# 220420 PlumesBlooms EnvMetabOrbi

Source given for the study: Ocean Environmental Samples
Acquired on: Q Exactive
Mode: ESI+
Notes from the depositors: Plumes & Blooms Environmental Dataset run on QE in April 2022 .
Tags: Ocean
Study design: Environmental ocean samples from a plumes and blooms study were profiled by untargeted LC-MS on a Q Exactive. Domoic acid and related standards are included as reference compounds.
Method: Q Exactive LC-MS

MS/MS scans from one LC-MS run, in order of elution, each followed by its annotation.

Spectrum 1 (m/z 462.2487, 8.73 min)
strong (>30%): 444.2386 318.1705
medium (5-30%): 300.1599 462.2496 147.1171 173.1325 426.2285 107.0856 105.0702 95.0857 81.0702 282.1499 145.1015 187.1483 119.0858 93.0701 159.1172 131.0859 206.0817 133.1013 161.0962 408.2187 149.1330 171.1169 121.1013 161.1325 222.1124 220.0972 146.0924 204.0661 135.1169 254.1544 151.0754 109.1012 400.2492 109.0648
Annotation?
C25H36NO7+; most likely C25H35NO7 as [M+H]+. No structure assigned. (p = 0.72).
Peaks: 81.0702: C6H9+ | 93.0701: C7H9+ | 95.0857: C7H11+ | 105.0702: C8H9+ | 107.0856: C8H11+ | 109.0648: C7H9O+ | 109.1012: C8H13+ | 119.0858: C9H11+ | 121.1013: C9H13+ | 131.0859: C10H11+ | 133.1013: C10H13+ | 135.1169: C10H15+ | 145.1015: C11H13+ | 147.1171: C11H15+ | 149.1330: C11H17+ | 151.0754: C9H11O2+ | 159.1172: C12H15+ | 161.0962: C11H13O+ | 161.1325: C12H17+ | 171.1169: C13H15+ | 173.1325: C13H17+ | 187.1483: C14H19+ | 204.0661: C11H10NO3+ | 206.0817: C11H12NO3+ | 220.0972: C12H14NO3+ | 222.1124: C12H16NO3+ | 254.1544: C17H20NO+ | 282.1499: C18H20NO2+ (C7H16O5 lost) | 300.1599: C18H22NO3+ (C7H14O4 lost) | 318.1705: C18H24NO4+ (C7H12O3 lost) | 400.2492: C24H34NO4+ (CH2O3 lost) | 408.2187: C25H30NO4+ (3 H2O lost) | 426.2285: C25H32NO5+ (2 H2O lost) | 444.2386: C25H34NO6+ (H2O lost) | 462.2496: precursor

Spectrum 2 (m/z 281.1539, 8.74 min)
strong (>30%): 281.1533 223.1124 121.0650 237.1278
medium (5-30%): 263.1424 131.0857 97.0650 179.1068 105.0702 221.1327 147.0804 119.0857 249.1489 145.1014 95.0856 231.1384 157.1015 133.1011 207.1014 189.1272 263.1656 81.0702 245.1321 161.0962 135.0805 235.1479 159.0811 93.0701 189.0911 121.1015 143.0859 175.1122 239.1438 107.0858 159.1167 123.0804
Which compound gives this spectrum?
Ion formula C19H21O2+; adduct and structure open. (p = 1.00).
Peaks: 81.0702: C6H9+ | 93.0701: C7H9+ (C12H12O2 lost) | 95.0856: C7H11+ (C12H10O2 lost) | 97.0650: C6H9O+ (C13H12O lost) | 105.0702: C8H9+ (C11H12O2 lost) | 107.0858: C8H11+ (C11H10O2 lost) | 119.0857: C9H11+ (C10H10O2 lost) | 121.0650: C8H9O+ (C11H12O lost) | 121.1015: C9H13+ (C10H8O2 lost) | 123.0804: C8H11O+ (C11H10O lost) | 131.0857: C10H11+ (C9H10O2 lost) | 133.1011: C10H13+ (C9H8O2 lost) | 135.0805: C9H11O+ (C10H10O lost) | 143.0859: C11H11+ (C8H10O2 lost) | 145.1014: C11H13+ (C8H8O2 lost) | 147.0804: C10H11O+ (C9H10O lost) | 157.1015: C12H13+ (C7H8O2 lost) | 159.0811: C11H11O+ (C8H10O lost) | 159.1167: C12H15+ (C7H6O2 lost) | 161.0962: C11H13O+ (C8H8O lost) | 175.1122: C12H15O+ (C7H6O lost) | 179.1068: C11H15O2+ (C8H6 lost) | 189.0911: C12H13O2+ (C7H8 lost) | 189.1272: C13H17O+ (C6H4O lost) | 221.1327: C17H17+ (C2H4O2 lost) | 223.1124: C16H15O+ (C3H6O lost) | 231.1384: C15H19O2+ (C4H2 lost) | 235.1479: C18H19+ (CH2O2 lost) | 237.1278: C17H17O+ (C2H4O lost) | 239.1438: C17H19O+ (C2H2O lost) | 245.1321: C19H17+ (2 H2O lost) | 281.1533: precursor

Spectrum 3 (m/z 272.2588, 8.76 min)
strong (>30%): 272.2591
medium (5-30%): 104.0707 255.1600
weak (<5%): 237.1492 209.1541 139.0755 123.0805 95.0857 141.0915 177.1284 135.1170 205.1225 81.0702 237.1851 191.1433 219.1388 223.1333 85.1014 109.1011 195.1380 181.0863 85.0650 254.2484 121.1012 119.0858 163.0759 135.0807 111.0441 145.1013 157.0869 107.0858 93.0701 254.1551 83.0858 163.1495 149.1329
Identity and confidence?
Ion formula C16H34NO2+; adduct and structure open. (p = 0.97).
Peaks: 81.0702: C6H9+ (C10H25NO2 lost) | 83.0858: C6H11+ (C10H23NO2 lost) | 85.0650: C5H9O+ (C11H25NO lost) | 85.1014: C6H13+ (C10H21NO2 lost) | 93.0701: C7H9+ (C9H25NO2 lost) | 95.0857: C7H11+ (C9H23NO2 lost) | 104.0707: C4H10NO2+ (C12H24 lost) | 107.0858: C8H11+ (C8H23NO2 lost) | 109.1011: C8H13+ (C8H21NO2 lost) | 119.0858: C9H11+ (C7H23NO2 lost) | 121.1012: C9H13+ (C7H21NO2 lost) | 123.0805: C8H11O+ (C8H23NO lost) | 135.1170: C10H15+ (C6H19NO2 lost) | 141.0915: C8H13O2+ (C8H21N lost) | 149.1329: C11H17+ (C5H17NO2 lost) | 254.2484: C16H32NO+ (H2O lost) | 272.2591: precursor
Structure candidates, most likely first: 0.23 2-(Dodecyldimethylammonio)acetate, CCCCCCCCCCCC[N+](C)(C)CC(=O)[O-] as [M+H]+ | 0.04 Dodecyl methacrylate, C=C(C)C(=O)OCCCCCCCCCCCC as [M+NH4]+ | 0.73 something else

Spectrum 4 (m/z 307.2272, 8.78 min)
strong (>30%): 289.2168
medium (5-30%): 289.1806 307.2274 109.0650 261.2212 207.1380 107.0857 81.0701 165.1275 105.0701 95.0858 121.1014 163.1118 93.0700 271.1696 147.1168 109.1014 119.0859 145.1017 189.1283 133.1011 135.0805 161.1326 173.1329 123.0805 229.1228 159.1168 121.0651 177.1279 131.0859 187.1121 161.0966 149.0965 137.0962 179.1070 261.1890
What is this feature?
Level 3: related to the [M+H]+ ion of a known compound, CC1=C(CCC(C)CC(=O)O)C2(C)CCCC(C)(C)C2C(=O)C1, with -CH2 (-14.0157 Da). That gives C19H30O3 ([M+H]+). Treat the relationship as a lead only.
Peaks: 81.0701: C6H9+ | 93.0700: C7H9+ | 95.0858: C7H11+ | 105.0701: C8H9+ | 107.0857: C8H11+ | 109.0650: C7H9O+ (C12H22O2 lost) | 109.1014: C8H13+ (C11H18O3 lost) | 119.0859: C9H11+ (C10H20O3 lost) | 121.0651: C8H9O+ (C11H22O2 lost) | 121.1014: C9H13+ (C10H18O3 lost) | 123.0805: C8H11O+ (C11H20O2 lost) | 131.0859: C10H11+ (C9H20O3 lost) | 133.1011: C10H13+ (C9H18O3 lost) | 135.0805: C9H11O+ (C10H20O2 lost) | 137.0962: C9H13O+ (C10H18O2 lost) | 145.1017: C11H13+ (C8H18O3 lost) | 147.1168: C11H15+ (C8H16O3 lost) | 149.0965: C10H13O+ (C9H18O2 lost) | 159.1168: C12H15+ (C7H16O3 lost) | 161.1326: C12H17+ (C7H14O3 lost) | 163.1118: C11H15O+ (C8H16O2 lost) | 165.1275: C11H17O+ (C8H14O2 lost) | 173.1329: C13H17+ (C6H14O3 lost) | 177.1279: C12H17O+ (C7H14O2 lost) | 179.1070: C11H15O2+ (C8H16O lost) | 207.1380: C13H19O2+ (C6H12O lost) | 261.2212: C18H29O+ (CH2O2 lost) | 289.2168: C19H29O2+ (H2O lost) | 307.2274: precursor

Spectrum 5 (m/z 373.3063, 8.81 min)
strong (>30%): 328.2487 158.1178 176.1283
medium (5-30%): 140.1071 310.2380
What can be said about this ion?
Ion formula probably C20H41N2O4+. (p = 0.71).
Peaks: 140.1071: C8H14NO+ | 158.1178: C8H16NO2+ | 176.1283: C8H18NO3+ (C12H23NO lost) | 310.2380: C18H32NO3+ (C2H9NO lost) | 328.2487: C18H34NO4+ (C2H7N lost)

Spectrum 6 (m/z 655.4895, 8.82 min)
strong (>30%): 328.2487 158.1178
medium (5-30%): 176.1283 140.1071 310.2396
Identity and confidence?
Ion formula C36H67N2O8+; adduct and structure open. (p = 0.99).
Peaks: 140.1071: C8H14NO+ | 158.1178: C8H16NO2+ | 176.1283: C8H18NO3+ | 328.2487: C18H34NO4+

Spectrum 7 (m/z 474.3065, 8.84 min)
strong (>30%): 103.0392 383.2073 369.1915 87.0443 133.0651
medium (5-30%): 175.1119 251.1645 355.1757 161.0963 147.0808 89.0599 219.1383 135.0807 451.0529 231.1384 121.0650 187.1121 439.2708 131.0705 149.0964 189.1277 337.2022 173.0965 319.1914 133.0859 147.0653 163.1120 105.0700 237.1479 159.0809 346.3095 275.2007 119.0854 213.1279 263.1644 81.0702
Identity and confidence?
C24H44NO8+; most likely C24H40O8 as [M+NH4]+. No structure assigned. (p = 0.90).
Peaks: 81.0702: C6H9+ | 87.0443: C4H7O2+ | 89.0599: C4H9O2+ | 103.0392: C4H7O3+ | 105.0700: C8H9+ | 119.0854: C9H11+ | 121.0650: C8H9O+ | 131.0705: C6H11O3+ | 133.0651: C9H9O+ | 133.0859: C6H13O3+ | 135.0807: C9H11O+ | 147.0653: C6H11O4+ | 147.0808: C10H11O+ | 149.0964: C10H13O+ | 159.0809: C11H11O+ | 161.0963: C11H13O+ | 163.1120: C11H15O+ | 173.0965: C12H13O+ | 175.1119: C12H15O+ | 187.1121: C13H15O+ | 189.1277: C13H17O+ | 213.1279: C15H17O+ | 219.1383: C14H19O2+ | 231.1384: C15H19O2+ | 237.1479: C14H21O3+ | 251.1645: C15H23O3+ | 439.2708: C24H39O7+ (H2O + NH3 lost)

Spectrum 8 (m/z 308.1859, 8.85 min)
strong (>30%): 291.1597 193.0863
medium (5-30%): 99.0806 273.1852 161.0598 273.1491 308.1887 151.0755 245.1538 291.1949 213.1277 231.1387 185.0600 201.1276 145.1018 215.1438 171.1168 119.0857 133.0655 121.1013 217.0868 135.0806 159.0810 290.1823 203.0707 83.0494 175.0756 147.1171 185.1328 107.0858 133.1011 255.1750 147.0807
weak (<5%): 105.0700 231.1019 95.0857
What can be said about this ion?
C17H26NO4+; most likely C17H22O4 as [M+NH4]+. No structure assigned. (p = 0.96).
Peaks: 83.0494: C5H7O+ | 95.0857: C7H11+ | 99.0806: C6H11O+ | 105.0700: C8H9+ | 107.0858: C8H11+ | 119.0857: C9H11+ (C8H15NO4 lost) | 121.1013: C9H13+ (C8H13NO4 lost) | 133.0655: C9H9O+ (C8H17NO3 lost) | 133.1011: C10H13+ (C7H13NO4 lost) | 135.0806: C9H11O+ (C8H15NO3 lost) | 145.1018: C11H13+ (C6H13NO4 lost) | 147.0807: C10H11O+ (C7H15NO3 lost) | 147.1171: C11H15+ (C6H11NO4 lost) | 151.0755: C9H11O2+ (C8H15NO2 lost) | 159.0810: C11H11O+ (C6H15NO3 lost) | 161.0598: C10H9O2+ (C7H17NO2 lost) | 171.1168: C13H15+ (C4H11NO4 lost) | 175.0756: C11H11O2+ (C6H15NO2 lost) | 185.1328: C14H17+ (C3H9NO4 lost) | 193.0863: C11H13O3+ (C6H13NO lost) | 201.1276: C14H17O+ (C3H9NO3 lost) | 213.1277: C15H17O+ (C2H9NO3 lost) | 215.1438: C15H19O+ (C2H7NO3 lost) | 231.1019: C14H15O3+ (C3H11NO lost) | 231.1387: C15H19O2+ (C2H7NO2 lost) | 245.1538: C16H21O2+ (CH5NO2 lost) | 273.1491: C17H21O3+ (H2O + NH3 lost) | 291.1597: C17H23O4+ (NH3 lost) | 308.1887: precursor

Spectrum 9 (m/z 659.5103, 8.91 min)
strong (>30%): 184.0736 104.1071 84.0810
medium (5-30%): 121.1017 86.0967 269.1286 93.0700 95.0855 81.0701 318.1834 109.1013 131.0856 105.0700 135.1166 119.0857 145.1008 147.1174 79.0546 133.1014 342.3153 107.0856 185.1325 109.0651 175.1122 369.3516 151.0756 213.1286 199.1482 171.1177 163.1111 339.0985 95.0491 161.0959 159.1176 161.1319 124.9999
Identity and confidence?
Level 3: SM 31:2;O2 | C36H71N2O6P | [M+H]+.
Peaks: 79.0546: C6H7+ | 81.0701: C6H9+ | 84.0810: C5H10N+ | 86.0967: C5H12N+ | 93.0700: C7H9+ | 95.0491: C6H7O+ | 95.0855: C7H11+ | 104.1071: C5H14NO+ | 105.0700: C8H9+ | 107.0856: C8H11+ | 109.0651: C7H9O+ | 109.1013: C8H13+ | 119.0857: C9H11+ | 121.1017: C9H13+ | 124.9999: C2H6O4P+ | 131.0856: C10H11+ | 133.1014: C10H13+ | 135.1166: C10H15+ | 145.1008: C11H13+ | 147.1174: C11H15+ | 151.0756: C9H11O2+ | 159.1176: C12H15+ | 161.0959: C11H13O+ | 161.1319: C12H17+ | 163.1111: C11H15O+ | 171.1177: C13H15+ | 175.1122: C12H15O+ | 184.0736: C5H15NO4P+ | 185.1325: C14H17+ | 199.1482: C15H19+ | 213.1286: C15H17O+ | 318.1834: C15H29NO4P+ | 342.3153: C24H40N+

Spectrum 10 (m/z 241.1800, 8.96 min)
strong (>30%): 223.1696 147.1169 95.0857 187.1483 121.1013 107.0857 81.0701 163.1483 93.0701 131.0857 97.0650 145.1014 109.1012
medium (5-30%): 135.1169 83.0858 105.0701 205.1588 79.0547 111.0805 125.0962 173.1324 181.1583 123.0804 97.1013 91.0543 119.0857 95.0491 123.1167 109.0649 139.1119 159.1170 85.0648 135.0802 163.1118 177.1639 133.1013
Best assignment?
Ion formula C14H25O3+; adduct and structure open. (p = 0.98).
Peaks: 79.0547: C6H7+ (C8H18O3 lost) | 81.0701: C6H9+ (C8H16O3 lost) | 83.0858: C6H11+ (C8H14O3 lost) | 85.0648: C5H9O+ (C9H16O2 lost) | 91.0543: C7H7+ (C7H18O3 lost) | 93.0701: C7H9+ (C7H16O3 lost) | 95.0491: C6H7O+ (C8H18O2 lost) | 95.0857: C7H11+ (C7H14O3 lost) | 97.0650: C6H9O+ (C8H16O2 lost) | 97.1013: C7H13+ (C7H12O3 lost) | 105.0701: C8H9+ (C6H16O3 lost) | 107.0857: C8H11+ (C6H14O3 lost) | 109.0649: C7H9O+ (C7H16O2 lost) | 109.1012: C8H13+ (C6H12O3 lost) | 111.0805: C7H11O+ (C7H14O2 lost) | 119.0857: C9H11+ (C5H14O3 lost) | 121.1013: C9H13+ (C5H12O3 lost) | 123.0804: C8H11O+ (C6H14O2 lost) | 123.1167: C9H15+ (C5H10O3 lost) | 125.0962: C8H13O+ (C6H12O2 lost) | 131.0857: C10H11+ (C4H14O3 lost) | 135.1169: C10H15+ (C4H10O3 lost) | 139.1119: C9H15O+ (C5H10O2 lost) | 145.1014: C11H13+ (C3H12O3 lost) | 147.1169: C11H15+ (C3H10O3 lost) | 159.1170: C12H15+ (C2H10O3 lost) | 163.1118: C11H15O+ (C3H10O2 lost) | 163.1483: C12H19+ (C2H6O3 lost) | 173.1324: C13H17+ (CH8O3 lost) | 177.1639: C13H21+ (CH2O2 + H2O lost) | 181.1583: C12H21O+ (C2H4O2 lost) | 187.1483: C14H19+ (3 H2O lost) | 205.1588: C14H21O+ (2 H2O lost) | 223.1696: C14H23O2+ (H2O lost)

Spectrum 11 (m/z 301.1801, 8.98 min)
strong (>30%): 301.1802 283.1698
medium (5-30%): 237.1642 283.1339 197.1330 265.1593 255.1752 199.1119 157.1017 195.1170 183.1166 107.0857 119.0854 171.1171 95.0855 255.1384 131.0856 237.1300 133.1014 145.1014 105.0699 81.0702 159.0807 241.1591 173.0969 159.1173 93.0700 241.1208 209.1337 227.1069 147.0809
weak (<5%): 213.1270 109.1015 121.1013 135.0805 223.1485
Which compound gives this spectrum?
Ion formula C19H25O3+; adduct and structure open. (p = 1.00).
Peaks: 81.0702: C6H9+ | 93.0700: C7H9+ | 95.0855: C7H11+ | 105.0699: C8H9+ (C11H16O3 lost) | 107.0857: C8H11+ (C11H14O3 lost) | 109.1015: C8H13+ (C11H12O3 lost) | 119.0854: C9H11+ (C10H14O3 lost) | 121.1013: C9H13+ (C10H12O3 lost) | 131.0856: C10H11+ (C9H14O3 lost) | 133.1014: C10H13+ (C9H12O3 lost) | 135.0805: C9H11O+ (C10H14O2 lost) | 145.1014: C11H13+ (C8H12O3 lost) | 147.0809: C10H11O+ (C9H14O2 lost) | 157.1017: C12H13+ (C7H12O3 lost) | 159.0807: C11H11O+ (C8H14O2 lost) | 159.1173: C12H15+ (C7H10O3 lost) | 171.1171: C13H15+ (C6H10O3 lost) | 173.0969: C12H13O+ (C7H12O2 lost) | 183.1166: C14H15+ (C5H10O3 lost) | 195.1170: C15H15+ (C4H10O3 lost) | 197.1330: C15H17+ (C4H8O3 lost) | 199.1119: C14H15O+ (C5H10O2 lost) | 209.1337: C16H17+ (C3H8O3 lost) | 213.1270: C15H17O+ (C4H8O2 lost) | 223.1485: C17H19+ (C2H6O3 lost) | 227.1069: C15H15O2+ (C4H10O lost) | 237.1642: C18H21+ (CH2O2 + H2O lost) | 241.1591: C17H21O+ (C2H4O2 lost) | 255.1384: C17H19O2+ (C2H6O lost) | 255.1752: C18H23O+ (CH2O2 lost) | 265.1593: C19H21O+ (2 H2O lost) | 283.1698: C19H23O2+ (H2O lost) | 301.1802: precursor

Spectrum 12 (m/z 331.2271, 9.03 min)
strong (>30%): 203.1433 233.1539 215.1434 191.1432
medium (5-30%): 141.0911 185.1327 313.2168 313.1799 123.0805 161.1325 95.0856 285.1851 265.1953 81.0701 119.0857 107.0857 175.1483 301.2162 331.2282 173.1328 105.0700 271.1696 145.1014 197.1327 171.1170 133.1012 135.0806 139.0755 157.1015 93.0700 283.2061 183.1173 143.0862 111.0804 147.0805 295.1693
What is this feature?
Ion formula C21H31O3+; adduct and structure open. (p = 0.99).
Peaks: 81.0701: C6H9+ | 93.0700: C7H9+ | 95.0856: C7H11+ | 105.0700: C8H9+ | 107.0857: C8H11+ | 111.0804: C7H11O+ | 119.0857: C9H11+ | 123.0805: C8H11O+ | 133.1012: C10H13+ (C11H18O3 lost) | 135.0806: C9H11O+ (C12H20O2 lost) | 139.0755: C8H11O2+ (C13H20O lost) | 141.0911: C8H13O2+ (C13H18O lost) | 143.0862: C11H11+ (C10H20O3 lost) | 145.1014: C11H13+ (C10H18O3 lost) | 147.0805: C10H11O+ (C11H20O2 lost) | 157.1015: C12H13+ (C9H18O3 lost) | 161.1325: C12H17+ (C9H14O3 lost) | 171.1170: C13H15+ (C8H16O3 lost) | 173.1328: C13H17+ (C8H14O3 lost) | 175.1483: C13H19+ (C8H12O3 lost) | 183.1173: C14H15+ (C7H16O3 lost) | 185.1327: C14H17+ (C7H14O3 lost) | 191.1432: C13H19O+ (C8H12O2 lost) | 197.1327: C15H17+ (C6H14O3 lost) | 203.1433: C14H19O+ (C7H12O2 lost) | 215.1434: C15H19O+ (C6H12O2 lost) | 233.1539: C15H21O2+ (C6H10O lost) | 265.1953: C20H25+ (CH6O3 lost) | 271.1696: C18H23O2+ (C3H8O lost) | 283.2061: C20H27O+ (CH4O2 lost) | 285.1851: C19H25O2+ (C2H6O lost) | 301.2162: C20H29O2+ (CH2O lost) | 313.2168: C21H29O2+ (H2O lost) | 331.2282: precursor
